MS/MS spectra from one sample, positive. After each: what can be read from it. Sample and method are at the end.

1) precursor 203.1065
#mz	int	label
161.096	408	C11H13O+ (loss of C2H2O)
175.112	109	C12H15O+ (loss of CO)
203.107	999	C13H15O2+ precursor
Result: The ion is C13H15O2+. RT 5.1 min.

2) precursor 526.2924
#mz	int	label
124.995	34
181.059	116
269.204	38
311.212	32
385.273	368	C25H37O3+
467.194	107
508.265	999
509.083	27
Result: [M+H]+ of LPE 22:6, C27H44NO7P (rule-based lipid annotation). RT 6.7 min.

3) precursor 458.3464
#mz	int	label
121.065	627	C8H9O+
133.086	829
147.080	106	C10H11O+
149.096	27
163.112	29
165.091	790	C10H13O2+
177.112	145
209.117	353	C12H17O3+
227.128	99	C12H19O4+
247.206	336	C17H27O+
271.154	90	C14H23O5+
291.232	484
315.180	999	C16H27O6+
335.258	25
441.321	85	C25H45O6+ (loss of NH3)
Result: Ion C25H48NO6+, likely [M+NH4]+ of C25H44O6; structure open. Likely class: Benzene and substituted derivatives. RT 6.8 min.
Ranked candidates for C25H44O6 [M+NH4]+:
CCCCCCC(C)(C)c1ccc(OCCOCCOCCOCCOCCO)cc1 (43%)
CCCCCCCCCc1ccc(OCCOCCOCCOCCOCCO)cc1 (11%)
CCCCCC(C)(CC)c1ccc(OCCOCCOCCOCCOCCO)cc1 (4%)
CCC(C)CCC(CC)c1ccc(OCCOCCOCCOCCOCCO)cc1 (4%)
none of these (38%)

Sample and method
Species: Homo sapiens
Study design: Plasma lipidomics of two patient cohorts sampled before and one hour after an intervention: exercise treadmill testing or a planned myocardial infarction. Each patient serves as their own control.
Extract: modified Folch chloroform/methanol
Method: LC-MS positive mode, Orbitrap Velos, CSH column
Material: plasma
Title: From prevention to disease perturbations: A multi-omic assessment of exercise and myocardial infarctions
